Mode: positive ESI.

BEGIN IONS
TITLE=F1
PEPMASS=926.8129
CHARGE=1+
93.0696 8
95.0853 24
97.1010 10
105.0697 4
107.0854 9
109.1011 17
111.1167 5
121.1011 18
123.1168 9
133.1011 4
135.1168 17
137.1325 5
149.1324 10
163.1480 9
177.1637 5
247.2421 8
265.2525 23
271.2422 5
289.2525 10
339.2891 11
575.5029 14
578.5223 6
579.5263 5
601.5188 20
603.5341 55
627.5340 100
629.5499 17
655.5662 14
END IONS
Lipid: TG 56:5 (C59H104O6, [M+NH4]+). tR 27.6 min.
Peak assignments: 655.5662: C43H75O4+ | 629.5499: C41H73O4+ | 627.5340: C41H71O4+ | 603.5341: C39H71O4+ | 601.5188: C39H69O4+ | 575.5029: C37H67O4+ | 339.2891: C21H39O3+ | 289.2525: C20H33O+ | 271.2422: C20H31+ | 265.2525: C18H33O+ | 247.2421: C18H31+ | 177.1637: C13H21+ | 163.1480: C12H19+ | 149.1324: C11H17+ | 137.1325: C10H17+ | 135.1168: C10H15+ | 123.1168: C9H15+ | 121.1011: C9H13+ | 111.1167: C8H15+ | 109.1011: C8H13+ | 107.0854: C8H11+ | 97.1010: C7H13+ | 95.0853: C7H11+ | 93.0696: C7H9+

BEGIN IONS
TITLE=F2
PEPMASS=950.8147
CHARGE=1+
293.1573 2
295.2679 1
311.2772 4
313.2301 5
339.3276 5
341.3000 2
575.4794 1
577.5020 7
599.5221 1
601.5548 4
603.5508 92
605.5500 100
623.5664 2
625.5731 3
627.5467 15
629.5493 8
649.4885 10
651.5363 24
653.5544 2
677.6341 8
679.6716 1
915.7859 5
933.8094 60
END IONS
Tentative composition C61H108NO6+. tR 27.7 min.
Peak assignments: 651.5363: C43H71O4+ | 629.5493: C41H73O4+ | 605.5500: C39H73O4+ | 603.5508: C43H71O+

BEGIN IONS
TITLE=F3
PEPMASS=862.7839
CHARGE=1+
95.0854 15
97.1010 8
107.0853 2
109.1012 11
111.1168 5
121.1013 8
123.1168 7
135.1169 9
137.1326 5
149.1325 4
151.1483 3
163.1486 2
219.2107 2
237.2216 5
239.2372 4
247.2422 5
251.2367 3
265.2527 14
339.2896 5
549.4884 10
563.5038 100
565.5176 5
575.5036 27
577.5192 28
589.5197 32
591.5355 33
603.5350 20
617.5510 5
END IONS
triacylglycerol; TG 51:2; C54H100O6; [M+NH4]+. Sum composition; the individual chains are not resolved. tR 27.7 min.
Peak assignments: 617.5510: C40H73O4+ | 603.5350: C39H71O4+ | 591.5355: C38H71O4+ | 589.5197: C38H69O4+ | 577.5192: C37H69O4+ | 575.5036: C37H67O4+ | 565.5176: C36H69O4+ | 563.5038: C36H67O4+ | 549.4884: C35H65O4+ | 339.2896: C21H39O3+ | 265.2527: C18H33O+ | 247.2422: C18H31+ | 239.2372: C16H31O+ | 237.2216: C16H29O+ | 149.1325: C11H17+ | 137.1326: C10H17+ | 135.1169: C10H15+ | 123.1168: C9H15+ | 121.1013: C9H13+ | 111.1168: C8H15+ | 109.1012: C8H13+ | 97.1010: C7H13+ | 95.0854: C7H11+

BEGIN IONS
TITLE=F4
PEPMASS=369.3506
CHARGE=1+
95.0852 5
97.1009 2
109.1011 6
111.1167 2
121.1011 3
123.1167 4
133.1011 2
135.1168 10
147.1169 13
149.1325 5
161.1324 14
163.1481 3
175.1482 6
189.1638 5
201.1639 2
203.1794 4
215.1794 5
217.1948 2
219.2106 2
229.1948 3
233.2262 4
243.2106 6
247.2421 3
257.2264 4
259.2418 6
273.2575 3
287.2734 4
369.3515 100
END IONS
Composition C27H45+; not identified further. Likely class: Steroids and steroid derivatives. (p = 1.00). tR 27.7 min.
Peak assignments: 369.3515: C27H45+ precursor | 287.2734: C21H35+ | 273.2575: C20H33+ | 259.2418: C19H31+ | 257.2264: C19H29+ | 247.2421: C18H31+ | 243.2106: C18H27+ | 233.2262: C17H29+ | 229.1948: C17H25+ | 219.2106: C16H27+ | 217.1948: C16H25+ | 215.1794: C16H23+ | 203.1794: C15H23+ | 201.1639: C15H21+ | 189.1638: C14H21+ | 175.1482: C13H19+ | 163.1481: C12H19+ | 161.1324: C12H17+ | 149.1325: C11H17+ | 147.1169: C11H15+ | 135.1168: C10H15+ | 133.1011: C10H13+ | 123.1167: C9H15+ | 121.1011: C9H13+ | 111.1167: C8H15+ | 109.1011: C8H13+ | 97.1009: C7H13+ | 95.0852: C7H11+

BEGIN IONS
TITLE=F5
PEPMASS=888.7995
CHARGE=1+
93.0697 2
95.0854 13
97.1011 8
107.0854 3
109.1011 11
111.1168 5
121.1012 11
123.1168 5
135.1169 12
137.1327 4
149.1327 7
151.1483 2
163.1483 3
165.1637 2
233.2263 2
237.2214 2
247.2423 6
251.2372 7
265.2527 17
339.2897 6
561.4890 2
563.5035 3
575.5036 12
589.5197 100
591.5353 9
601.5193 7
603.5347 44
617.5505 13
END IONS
triacylglycerol; TG 53:3; C56H102O6; [M+NH4]+. Sum composition; the individual chains are not resolved. tR 27.7 min.
Peak assignments: 617.5505: C40H73O4+ | 603.5347: C39H71O4+ | 601.5193: C39H69O4+ | 591.5353: C38H71O4+ | 589.5197: C38H69O4+ | 575.5036: C37H67O4+ | 339.2897: C21H39O3+ | 265.2527: C18H33O+ | 251.2372: C17H31O+ | 247.2423: C18H31+ | 149.1327: C11H17+ | 135.1169: C10H15+ | 123.1168: C9H15+ | 121.1012: C9H13+ | 111.1168: C8H15+ | 109.1011: C8H13+ | 97.1011: C7H13+ | 95.0854: C7H11+

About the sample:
Sample origin: Homo sapiens
MS platform: LTQ Orbitrap Velos
Time: 24 h post infection
Material: cultured cells (lipid extract)
Treatment: Zika virus infection
Method: positive ion mode lipidomics, LC-MS/MS
Strain: Huh7 cell line
Title: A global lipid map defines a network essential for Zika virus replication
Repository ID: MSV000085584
